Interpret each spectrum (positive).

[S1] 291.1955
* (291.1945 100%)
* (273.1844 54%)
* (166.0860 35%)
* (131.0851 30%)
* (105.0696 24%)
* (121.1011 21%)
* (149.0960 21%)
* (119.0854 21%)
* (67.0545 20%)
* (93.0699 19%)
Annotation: The ion is C18H27O3+. Estimated probability 1.00. Retention 228 s.
Annotated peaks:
  291.1945 C18H27O3+ (precursor)
  273.1844 C18H25O2+ (H2O lost)
  149.0960 C10H13O+
  131.0851 C10H11+
  119.0854 C9H11+
  105.0696 C8H9+
  93.0699 C7H9+
  67.0545 C5H7+

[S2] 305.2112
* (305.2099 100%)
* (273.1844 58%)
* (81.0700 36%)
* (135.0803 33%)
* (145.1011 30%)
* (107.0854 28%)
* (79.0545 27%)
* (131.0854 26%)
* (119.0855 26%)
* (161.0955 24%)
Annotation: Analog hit: FA 18:3;O2 | [M+H-H2O]+ | delta +12.0000 | +C. 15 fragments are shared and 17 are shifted. That gives C19H29O3+. The formula is firmer than the structure. Retention 236 s.
Annotated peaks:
  305.2099 C19H29O3+ (precursor)
  161.0955 C11H13O+
  145.1011 C11H13+
  135.0803 C9H11O+
  131.0854 C10H11+
  119.0855 C9H11+
  107.0854 C8H11+
  81.0700 C6H9+
  79.0545 C6H7+

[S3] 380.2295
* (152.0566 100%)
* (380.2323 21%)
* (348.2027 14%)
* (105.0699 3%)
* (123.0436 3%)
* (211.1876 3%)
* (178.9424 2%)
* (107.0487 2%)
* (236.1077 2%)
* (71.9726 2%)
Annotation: Not annotated. Retention 232 s.

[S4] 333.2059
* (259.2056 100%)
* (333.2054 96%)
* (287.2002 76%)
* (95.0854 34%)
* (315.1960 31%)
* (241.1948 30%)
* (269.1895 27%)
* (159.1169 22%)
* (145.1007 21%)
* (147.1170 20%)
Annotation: Ion C20H29O4+, likely [M+H]+ of C20H28O4; structure open. Estimated probability 0.82. Retention 250 s.
Annotated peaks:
  333.2054 C20H29O4+ (precursor)
  315.1960 C20H27O3+ (H2O lost)
  287.2002 C19H27O2+ (CH2O2 lost)
  269.1895 C19H25O+ (CH2O2 + H2O lost)
  259.2056 C18H27O+ (C2H2O3 lost)
  241.1948 C18H25+ (C2H4O4 lost)
  159.1169 C12H15+
  145.1007 C11H13+
  95.0854 C7H11+
Ranked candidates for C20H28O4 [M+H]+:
  Gibberellin A12, C=C1CC23CC1CCC2C1(C)CCCC(C)(C(=O)O)C1C3C(=O)O, p=13%
  CC12CCC3C(CCC4C(C)(C(=O)O)CCCC43C)(C1)C(=O)C2=O, p=3%
  none of these, p=84%

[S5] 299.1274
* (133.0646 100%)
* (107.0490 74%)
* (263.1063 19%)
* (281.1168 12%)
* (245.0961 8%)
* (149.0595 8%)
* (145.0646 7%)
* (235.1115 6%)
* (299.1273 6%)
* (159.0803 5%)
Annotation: Enterolactone, C18H18O4, [M+H]+, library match (level 2). SMILES O=C1OCC(Cc2cccc(O)c2)C1Cc1cccc(O)c1. Compound class: Furanoid lignans. Retention 256 s.
Annotated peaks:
  299.1273 C18H19O4+ (precursor)
  281.1168 C18H17O3+ (H2O lost)
  263.1063 C18H15O2+ (2 H2O lost)
  245.0961 C18H13O+ (3 H2O lost)
  235.1115 C17H15O+ (CH2O2 + H2O lost)
  159.0803 C11H11O+
  149.0595 C9H9O2+
  145.0646 C10H9O+
  133.0646 C9H9O+
  107.0490 C7H7O+

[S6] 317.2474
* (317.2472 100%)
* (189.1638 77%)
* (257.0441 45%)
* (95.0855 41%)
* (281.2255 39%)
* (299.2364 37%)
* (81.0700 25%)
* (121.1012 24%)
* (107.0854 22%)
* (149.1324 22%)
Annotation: The ion is C21H33O2+. Likely class: Steroids and steroid derivatives. Estimated probability 1.00. Retention 227 s.
Annotated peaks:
  317.2472 C21H33O2+ (precursor)
  299.2364 C21H31O+ (H2O lost)
  281.2255 C21H29+ (2 H2O lost)
  189.1638 C14H21+
  107.0854 C8H11+
  95.0855 C7H11+
  81.0700 C6H9+
Ranked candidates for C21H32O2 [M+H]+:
  CC(=O)C1=CCC2C3CCC4CC(O)CCC4(C)C3CCC12C, p=23%
  CC(=O)C1CC(=O)C2C3CCC4CCCCC4(C)C3CCC12C, p=3%
  none of these, p=74%

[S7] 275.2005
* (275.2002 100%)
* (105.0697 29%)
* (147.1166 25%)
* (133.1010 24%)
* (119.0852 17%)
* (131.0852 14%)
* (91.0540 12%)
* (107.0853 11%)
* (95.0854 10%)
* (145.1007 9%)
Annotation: The ion is C18H27O2+. Likely class: Fatty Acyls. Estimated probability 1.00. Retention 235 s.
Annotated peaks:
  275.2002 C18H27O2+ (precursor)
  145.1007 C11H13+
  131.0852 C10H11+
  119.0852 C9H11+
  107.0853 C8H11+
  105.0697 C8H9+
  95.0854 C7H11+
  91.0540 C7H7+

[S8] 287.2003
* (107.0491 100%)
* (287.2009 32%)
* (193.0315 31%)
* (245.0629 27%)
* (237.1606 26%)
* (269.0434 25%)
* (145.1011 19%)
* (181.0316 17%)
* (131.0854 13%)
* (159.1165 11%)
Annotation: The ion is C19H27O2+. Estimated probability 0.99. Retention 247 s.
Annotated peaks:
  287.2009 C19H27O2+ (precursor)
  159.1165 C12H15+
  145.1011 C11H13+
  131.0854 C10H11+
  107.0491 C7H7O+
Ranked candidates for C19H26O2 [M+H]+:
  [(2E,4E,8E,10E)-heptadeca-2,4,8,10-tetraen-6-ynyl] acetate, CCCCCCC=CC=CC#CC=CC=CCOC(C)=O, p=9%
  COC(C=CC1=C(C)CCCC1(C)C)=CC=CC=CC=O, p=4%
  none of these, p=87%

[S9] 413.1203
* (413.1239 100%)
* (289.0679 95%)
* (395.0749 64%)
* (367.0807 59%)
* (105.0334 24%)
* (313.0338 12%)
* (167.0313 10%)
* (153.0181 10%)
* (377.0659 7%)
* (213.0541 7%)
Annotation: Unknown. Retention 218 s.

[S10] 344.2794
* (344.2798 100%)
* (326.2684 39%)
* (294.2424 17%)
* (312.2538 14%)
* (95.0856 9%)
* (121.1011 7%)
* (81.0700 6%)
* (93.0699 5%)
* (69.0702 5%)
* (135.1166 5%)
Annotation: The ion is C19H38NO4+. Estimated probability 1.00. Retention 242 s.
Annotated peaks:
  344.2798 C19H38NO4+ (precursor)
  326.2684 C19H36NO3+ (H2O lost)
  312.2538 C18H34NO3+ (CH4O lost)
  294.2424 C18H32NO2+ (CH6O2 lost)
  95.0856 C7H11+
  93.0699 C7H9+
  81.0700 C6H9+
  69.0702 C5H9+

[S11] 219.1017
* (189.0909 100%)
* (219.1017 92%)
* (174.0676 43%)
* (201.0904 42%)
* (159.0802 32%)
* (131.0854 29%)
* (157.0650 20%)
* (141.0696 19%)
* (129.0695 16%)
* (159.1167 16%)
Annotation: The ion is C13H15O3+. Estimated probability 1.00. Retention 213 s.
Annotated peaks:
  219.1017 C13H15O3+ (precursor)
  201.0904 C13H13O2+ (H2O lost)
  189.0909 C12H13O2+ (CH2O lost)
  174.0676 C11H10O2+•
  159.0802 C11H11O+ (C2H4O2 lost)
  157.0650 C11H9O+ (C2H6O2 lost)
  141.0696 C11H9+ (C2H6O3 lost)
  131.0854 C10H11+ (C3H4O3 lost)
  129.0695 C10H9+ (C3H6O3 lost)

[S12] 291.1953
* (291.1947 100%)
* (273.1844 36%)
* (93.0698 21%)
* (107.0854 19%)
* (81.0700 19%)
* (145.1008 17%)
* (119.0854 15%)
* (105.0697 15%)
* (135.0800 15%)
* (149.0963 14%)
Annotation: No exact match. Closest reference: FA 18:2;O3 ([M+H-2H2O]+ 293.2111), shifted by -2.0157 (-H2). 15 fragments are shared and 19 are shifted. That gives C18H27O3+. The scaffold is a hypothesis. Retention 252 s.
Annotated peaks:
  291.1947 C18H27O3+ (precursor)
  273.1844 C18H25O2+ (H2O lost)
  149.0963 C10H13O+
  145.1008 C11H13+
  135.0800 C9H11O+
  119.0854 C9H11+
  107.0854 C8H11+
  105.0697 C8H9+
  93.0698 C7H9+
  81.0700 C6H9+

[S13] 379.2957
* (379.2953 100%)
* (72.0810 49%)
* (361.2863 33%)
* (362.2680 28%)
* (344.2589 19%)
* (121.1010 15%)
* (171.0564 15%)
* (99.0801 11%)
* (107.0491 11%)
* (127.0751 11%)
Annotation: The ion is C22H39N2O3+. Estimated probability 0.97. Retention 213 s.
Annotated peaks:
  379.2953 C22H39N2O3+ (precursor)
  362.2680 C22H36NO3+ (NH3 lost)
  344.2589 C22H34NO2+ (H2O + NH3 lost)
  127.0751 C7H11O2+
  107.0491 C7H7O+
  99.0801 C6H11O+
  72.0810 C4H10N+

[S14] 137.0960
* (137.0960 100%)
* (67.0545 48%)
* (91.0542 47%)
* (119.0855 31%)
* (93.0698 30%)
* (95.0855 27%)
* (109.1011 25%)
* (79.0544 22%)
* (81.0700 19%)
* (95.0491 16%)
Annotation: The ion is C9H13O+. Estimated probability 0.99. Retention 239 s.
Annotated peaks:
  137.0960 C9H13O+ (precursor)
  119.0855 C9H11+ (H2O lost)
  109.1011 C8H13+ (CO lost)
  95.0855 C7H11+ (C2H2O lost)
  95.0491 C6H7O+ (C3H6 lost)
  93.0698 C7H9+ (C2H4O lost)
  91.0542 C7H7+ (C2H6O lost)
  81.0700 C6H9+ (C3H4O lost)
  79.0544 C6H7+ (C3H6O lost)
  67.0545 C5H7+ (C4H6O lost)
Ranked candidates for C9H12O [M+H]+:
  1-(cyclopenten-1-yl)but-3-en-2-one, C=CC(=O)CC1=CCCC1, p=6%
  nonatrienal, CCC=CC=CC=CC=O, p=5%
  none of these, p=89%

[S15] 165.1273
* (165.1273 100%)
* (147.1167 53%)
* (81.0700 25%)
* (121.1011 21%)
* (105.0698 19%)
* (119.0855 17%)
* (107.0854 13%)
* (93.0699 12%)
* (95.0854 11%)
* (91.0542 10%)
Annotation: The ion is C11H17O+. Likely class: Organooxygen compounds. Estimated probability 1.00. Retention 247 s.
Annotated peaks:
  165.1273 C11H17O+ (precursor)
  119.0855 C9H11+ (C2H6O lost)
  107.0854 C8H11+ (C3H6O lost)
  105.0698 C8H9+ (C3H8O lost)
  95.0854 C7H11+ (C4H6O lost)
  93.0699 C7H9+ (C4H8O lost)
  91.0542 C7H7+ (C4H10O lost)
  81.0700 C6H9+ (C5H8O lost)

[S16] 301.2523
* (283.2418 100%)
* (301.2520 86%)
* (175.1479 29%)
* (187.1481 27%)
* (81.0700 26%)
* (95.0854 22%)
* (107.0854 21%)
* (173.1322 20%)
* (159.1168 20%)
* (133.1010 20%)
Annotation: The ion is C21H33O+. Likely class: Steroids and steroid derivatives. Estimated probability 1.00. Retention 257 s.
Annotated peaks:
  301.2520 C21H33O+ (precursor)
  283.2418 C21H31+ (H2O lost)
  187.1481 C14H19+
  175.1479 C13H19+
  173.1322 C13H17+
  159.1168 C12H15+
  107.0854 C8H11+
  95.0854 C7H11+
  81.0700 C6H9+

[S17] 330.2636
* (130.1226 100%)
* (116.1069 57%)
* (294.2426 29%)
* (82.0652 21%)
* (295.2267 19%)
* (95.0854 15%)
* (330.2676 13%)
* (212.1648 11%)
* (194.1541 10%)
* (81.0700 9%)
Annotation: The ion is C18H36NO4+. Estimated probability 0.98. Retention 246 s.
Annotated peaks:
  295.2267 C18H31O3+ (H2O + NH3 lost)
  294.2426 C18H32NO2+ (2 H2O lost)
  212.1648 C12H22NO2+
  130.1226 C7H16NO+
  116.1069 C6H14NO+
  95.0854 C7H11+
  82.0652 C5H8N+
  81.0700 C6H9+

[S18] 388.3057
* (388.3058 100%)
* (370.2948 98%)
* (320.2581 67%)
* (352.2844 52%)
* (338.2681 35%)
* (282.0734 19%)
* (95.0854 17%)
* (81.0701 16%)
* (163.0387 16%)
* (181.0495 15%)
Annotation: Ion C21H42NO5+, likely [M+H]+ of C21H41NO5; structure open. Estimated probability 0.82. Retention 247 s.
Annotated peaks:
  388.3058 C21H42NO5+ (precursor)
  370.2948 C21H40NO4+ (H2O lost)
  352.2844 C21H38NO3+ (2 H2O lost)
  338.2681 C20H36NO3+ (CH6O2 lost)
  320.2581 C20H34NO2+ (CH8O3 lost)
  95.0854 C7H11+
  81.0701 C6H9+

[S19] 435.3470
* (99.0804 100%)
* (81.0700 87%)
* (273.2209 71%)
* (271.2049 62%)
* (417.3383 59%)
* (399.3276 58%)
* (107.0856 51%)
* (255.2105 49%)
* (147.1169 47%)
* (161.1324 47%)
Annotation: Ion C27H47O4+, likely [M+H]+ of C27H46O4; structure open. Likely class: Steroids and steroid derivatives. Estimated probability 0.82. Retention 250 s.
Annotated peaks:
  273.2209 C19H29O+
  161.1324 C12H17+
  107.0856 C8H11+
  99.0804 C6H11O+
  81.0700 C6H9+

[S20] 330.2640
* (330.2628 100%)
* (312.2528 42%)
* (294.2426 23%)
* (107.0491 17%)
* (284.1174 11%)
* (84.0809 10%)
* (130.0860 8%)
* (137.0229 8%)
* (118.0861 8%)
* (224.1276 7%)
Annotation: Ion C18H36NO4+, likely [M+H]+ of C18H35NO4; structure open. Estimated probability 0.73. Retention 214 s.
Annotated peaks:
  330.2628 C18H36NO4+ (precursor)
  312.2528 C18H34NO3+ (H2O lost)
  294.2426 C18H32NO2+ (2 H2O lost)
  130.0860 C6H12NO2+
  118.0861 C5H12NO2+
  107.0491 C7H7O+
  84.0809 C5H10N+

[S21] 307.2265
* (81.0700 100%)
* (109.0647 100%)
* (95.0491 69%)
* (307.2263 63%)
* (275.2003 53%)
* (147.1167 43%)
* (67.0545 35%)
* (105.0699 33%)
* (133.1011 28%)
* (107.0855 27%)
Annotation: The ion is C19H31O3+. Estimated probability 1.00. Retention 242 s.
Annotated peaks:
  307.2263 C19H31O3+ (precursor)
  275.2003 C18H27O2+ (CH4O lost)
  109.0647 C7H9O+
  107.0855 C8H11+
  105.0699 C8H9+
  95.0491 C6H7O+
  81.0700 C6H9+
  67.0545 C5H7+

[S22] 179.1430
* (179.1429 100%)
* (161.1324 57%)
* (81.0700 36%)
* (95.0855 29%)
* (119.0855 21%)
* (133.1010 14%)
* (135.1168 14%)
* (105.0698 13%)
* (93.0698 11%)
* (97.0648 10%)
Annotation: Level 3: related to the [M+H-2H2O]+ ion of 12-Hydroxy lauric acid, O=C(O)CCCCCCCCCCCO, with -H2 (-2.0157 Da). (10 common, 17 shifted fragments) Ion formula C12H19O+. Retention 245 s.
Annotated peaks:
  179.1429 C12H19O+ (precursor)
  161.1324 C12H17+ (H2O lost)
  119.0855 C9H11+ (C3H8O lost)
  105.0698 C8H9+ (C4H10O lost)
  97.0648 C6H9O+ (C6H10 lost)
  95.0855 C7H11+ (C5H8O lost)
  93.0698 C7H9+ (C5H10O lost)
  81.0700 C6H9+ (C6H10O lost)

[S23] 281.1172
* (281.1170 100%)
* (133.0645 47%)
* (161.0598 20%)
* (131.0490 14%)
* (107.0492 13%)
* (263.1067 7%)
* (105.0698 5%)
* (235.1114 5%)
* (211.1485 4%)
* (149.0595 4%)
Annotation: The ion is C18H17O3+. Estimated probability 1.00. Retention 218 s.
Annotated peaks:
  281.1170 C18H17O3+ (precursor)
  263.1067 C18H15O2+ (H2O lost)
  235.1114 C17H15O+ (CH2O2 lost)
  161.0598 C10H9O2+
  149.0595 C9H9O2+
  133.0645 C9H9O+
  131.0490 C9H7O+
  107.0492 C7H7O+
  105.0698 C8H9+

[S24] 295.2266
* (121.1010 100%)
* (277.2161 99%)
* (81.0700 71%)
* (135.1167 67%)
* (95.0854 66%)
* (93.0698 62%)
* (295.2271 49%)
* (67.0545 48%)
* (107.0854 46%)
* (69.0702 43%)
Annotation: The ion is C18H31O3+. Estimated probability 1.00. Retention 251 s.
Annotated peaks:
  295.2271 C18H31O3+ (precursor)
  277.2161 C18H29O2+ (H2O lost)
  107.0854 C8H11+
  95.0854 C7H11+
  93.0698 C7H9+
  81.0700 C6H9+
  69.0702 C5H9+
  67.0545 C5H7+

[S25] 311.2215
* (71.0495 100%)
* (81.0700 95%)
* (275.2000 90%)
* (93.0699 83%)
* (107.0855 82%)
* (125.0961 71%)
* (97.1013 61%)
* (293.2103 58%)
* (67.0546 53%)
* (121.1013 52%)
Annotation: The ion is C18H31O4+. Likely class: Fatty Acyls. Estimated probability 1.00. Retention 244 s.
Annotated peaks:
  293.2103 C18H29O3+ (H2O lost)
  275.2000 C18H27O2+ (2 H2O lost)
  125.0961 C8H13O+
  107.0855 C8H11+
  97.1013 C7H13+
  93.0699 C7H9+
  81.0700 C6H9+
  71.0495 C4H7O+
  67.0546 C5H7+

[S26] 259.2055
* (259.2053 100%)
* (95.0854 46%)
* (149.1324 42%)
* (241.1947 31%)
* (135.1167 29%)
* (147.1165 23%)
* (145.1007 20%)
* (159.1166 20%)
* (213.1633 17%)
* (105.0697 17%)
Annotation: The ion is C18H27O+. Estimated probability 1.00. Retention 250 s.
Annotated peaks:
  259.2053 C18H27O+ (precursor)
  241.1947 C18H25+ (H2O lost)
  213.1633 C16H21+ (C2H6O lost)
  159.1166 C12H15+
  145.1007 C11H13+
  105.0697 C8H9+
  95.0854 C7H11+

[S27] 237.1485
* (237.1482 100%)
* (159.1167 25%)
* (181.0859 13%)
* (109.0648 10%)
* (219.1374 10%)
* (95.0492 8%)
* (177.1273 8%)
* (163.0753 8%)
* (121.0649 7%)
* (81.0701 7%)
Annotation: Ion C14H21O3+, likely [M+H]+ of C14H20O3; structure open. Estimated probability 0.89. Retention 235 s.
Annotated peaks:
  237.1482 C14H21O3+ (precursor)
  219.1374 C14H19O2+ (H2O lost)
  181.0859 C10H13O3+ (C4H8 lost)
  177.1273 C12H17O+ (C2H4O2 lost)
  163.0753 C10H11O2+ (C4H10O lost)
  159.1167 C12H15+ (C2H6O3 lost)
  121.0649 C8H9O+
  109.0648 C7H9O+
  95.0492 C6H7O+
  81.0701 C6H9+

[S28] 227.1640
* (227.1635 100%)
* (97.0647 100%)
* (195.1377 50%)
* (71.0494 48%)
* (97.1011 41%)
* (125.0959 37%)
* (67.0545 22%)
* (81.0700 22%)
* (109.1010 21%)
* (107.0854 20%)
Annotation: The ion is C13H23O3+. Estimated probability 1.00. Retention 255 s.
Annotated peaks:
  227.1635 C13H23O3+ (precursor)
  195.1377 C12H19O2+ (CH4O lost)
  125.0959 C8H13O+
  109.1010 C8H13+
  107.0854 C8H11+
  97.1011 C7H13+
  97.0647 C6H9O+
  81.0700 C6H9+
  71.0494 C4H7O+
  67.0545 C5H7+

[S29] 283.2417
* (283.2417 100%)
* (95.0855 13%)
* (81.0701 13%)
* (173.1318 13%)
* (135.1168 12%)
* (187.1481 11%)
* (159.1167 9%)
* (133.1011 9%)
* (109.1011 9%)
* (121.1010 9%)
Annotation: The ion is C21H31+. Estimated probability 1.00. Retention 251 s.
Annotated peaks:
  283.2417 C21H31+ (precursor)
  187.1481 C14H19+ (C7H12 lost)
  173.1318 C13H17+
  159.1167 C12H15+
  109.1011 C8H13+
  95.0855 C7H11+
  81.0701 C6H9+
Ranked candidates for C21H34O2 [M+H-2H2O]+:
  3alpha-hydroxy-5alpha-pregnan-20-one, CC(=O)C1CCC2C3CCC4CC(O)CCC4(C)C3CCC12C, p=40%
  C=CC1CCC2C3C(O)CC4CC(O)CCC4(C)C3CCC12C, p=16%
  C=CC1CCC2C3CCC4CC(O)CCC4(C)C3CC(O)C12C, p=8%
  C=CC1CCC2C3CC(O)C4CC(O)CCC4(C)C3CCC12C (in silico), p=3%
  none of these, p=33%

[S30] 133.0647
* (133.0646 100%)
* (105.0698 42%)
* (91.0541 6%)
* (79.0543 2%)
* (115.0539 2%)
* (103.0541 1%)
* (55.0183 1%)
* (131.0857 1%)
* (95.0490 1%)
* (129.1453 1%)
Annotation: The ion is C9H9O+. Estimated probability 1.00. Retention 222 s.
Annotated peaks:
  133.0646 C9H9O+ (precursor)
  115.0539 C9H7+ (H2O lost)
  105.0698 C8H9+ (CO lost)
  91.0541 C7H7+ (C2H2O lost)
  79.0543 C6H7+ (C3H2O lost)

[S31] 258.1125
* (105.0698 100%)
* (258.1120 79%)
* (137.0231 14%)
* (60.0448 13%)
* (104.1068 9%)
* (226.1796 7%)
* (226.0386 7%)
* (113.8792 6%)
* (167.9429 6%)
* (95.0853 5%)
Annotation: Ion C15H16NO3+, likely [M+H]+ of C15H15NO3; structure open. Estimated probability 0.77. Retention 222 s.
Annotated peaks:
  258.1120 C15H16NO3+ (precursor)
  137.0231 C7H5O3+
  105.0698 C8H9+
  95.0853 C7H11+
  60.0448 C2H6NO+

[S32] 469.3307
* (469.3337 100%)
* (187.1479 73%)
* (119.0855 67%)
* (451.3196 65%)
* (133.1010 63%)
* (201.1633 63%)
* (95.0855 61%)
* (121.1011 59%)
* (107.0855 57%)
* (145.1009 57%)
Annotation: Level 3: C30H44O4 | [M+H]+ | CC1(C(=O)O)CCC2(C)CCC3(C)C(=C2C1)CC(=O)C1C2(C)CCC(=O)C(C)(C)C2CCC13C or isomer. Retention 256 s.
Annotated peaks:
  469.3337 C30H45O4+ (precursor)
  451.3196 C30H43O3+ (H2O lost)
  187.1479 C14H19+
  145.1009 C11H13+
  119.0855 C9H11+
  107.0855 C8H11+
  95.0855 C7H11+

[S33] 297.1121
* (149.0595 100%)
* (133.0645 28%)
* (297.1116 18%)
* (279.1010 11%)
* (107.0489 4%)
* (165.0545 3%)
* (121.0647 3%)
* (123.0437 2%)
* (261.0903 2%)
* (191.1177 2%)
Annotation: The ion is C18H17O4+. Estimated probability 1.00. Retention 216 s.
Annotated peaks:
  297.1116 C18H17O4+ (precursor)
  279.1010 C18H15O3+ (H2O lost)
  149.0595 C9H9O2+
  133.0645 C9H9O+
  107.0489 C7H7O+

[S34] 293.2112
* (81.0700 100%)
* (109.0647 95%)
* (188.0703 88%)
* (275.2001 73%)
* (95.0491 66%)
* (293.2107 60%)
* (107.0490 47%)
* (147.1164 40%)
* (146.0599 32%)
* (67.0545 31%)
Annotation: The ion is C18H29O3+. Likely class: Fatty Acyls. Estimated probability 1.00. Retention 208 s.
Annotated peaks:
  293.2107 C18H29O3+ (precursor)
  275.2001 C18H27O2+ (H2O lost)
  109.0647 C7H9O+
  107.0490 C7H7O+
  95.0491 C6H7O+
  81.0700 C6H9+
  67.0545 C5H7+

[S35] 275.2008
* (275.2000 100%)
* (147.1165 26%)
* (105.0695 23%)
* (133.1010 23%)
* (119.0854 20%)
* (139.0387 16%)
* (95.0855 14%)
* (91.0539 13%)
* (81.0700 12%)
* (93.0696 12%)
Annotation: The ion is C18H27O2+. Likely class: Fatty Acyls. Estimated probability 1.00. Retention 209 s.
Annotated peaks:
  275.2000 C18H27O2+ (precursor)
  119.0854 C9H11+
  105.0695 C8H9+
  95.0855 C7H11+
  93.0696 C7H9+
  91.0539 C7H7+
  81.0700 C6H9+

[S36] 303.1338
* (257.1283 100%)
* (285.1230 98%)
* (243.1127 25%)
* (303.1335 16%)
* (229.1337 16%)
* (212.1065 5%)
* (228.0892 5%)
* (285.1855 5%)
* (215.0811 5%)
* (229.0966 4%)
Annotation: Ion C16H19N2O4+, likely [M+H]+ of C16H18N2O4; structure open. Estimated probability 0.93. Retention 218 s.
Annotated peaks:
  303.1335 C16H19N2O4+ (precursor)
  285.1230 C16H17N2O3+ (H2O lost)
  257.1283 C15H17N2O2+ (CH2O2 lost)
  243.1127 C14H15N2O2+ (C2H4O2 lost)
  229.1337 C14H17N2O+ (C2H2O3 lost)
  215.0811 C12H11N2O2+ (C4H8O2 lost)
  212.1065 C14H14NO+ (C2H5NO3 lost)

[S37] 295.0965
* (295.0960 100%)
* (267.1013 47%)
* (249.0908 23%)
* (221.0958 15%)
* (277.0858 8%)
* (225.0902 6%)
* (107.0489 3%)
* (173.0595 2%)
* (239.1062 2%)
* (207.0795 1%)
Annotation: The ion is C18H15O4+. Estimated probability 1.00. Retention 207 s.
Annotated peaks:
  295.0960 C18H15O4+ (precursor)
  277.0858 C18H13O3+ (H2O lost)
  267.1013 C17H15O3+ (CO lost)
  249.0908 C17H13O2+ (CH2O2 lost)
  225.0902 C15H13O2+ (C3H2O2 lost)
  221.0958 C16H13O+ (C2H2O3 lost)
  173.0595 C11H9O2+
  107.0489 C7H7O+

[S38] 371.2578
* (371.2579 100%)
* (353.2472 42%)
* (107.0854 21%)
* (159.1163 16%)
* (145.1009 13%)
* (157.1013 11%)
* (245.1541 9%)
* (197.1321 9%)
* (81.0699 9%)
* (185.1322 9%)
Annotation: The ion is C24H35O3+. Likely class: Steroids and steroid derivatives. Estimated probability 1.00. Retention 254 s.
Annotated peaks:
  371.2579 C24H35O3+ (precursor)
  353.2472 C24H33O2+ (H2O lost)
  245.1541 C16H21O2+
  197.1321 C15H17+
  185.1322 C14H17+
  159.1163 C12H15+
  157.1013 C12H13+
  145.1009 C11H13+
  107.0854 C8H11+
  81.0699 C6H9+

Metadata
Source given for the study: environmental samples
Instrument: Q Exactive
Preparation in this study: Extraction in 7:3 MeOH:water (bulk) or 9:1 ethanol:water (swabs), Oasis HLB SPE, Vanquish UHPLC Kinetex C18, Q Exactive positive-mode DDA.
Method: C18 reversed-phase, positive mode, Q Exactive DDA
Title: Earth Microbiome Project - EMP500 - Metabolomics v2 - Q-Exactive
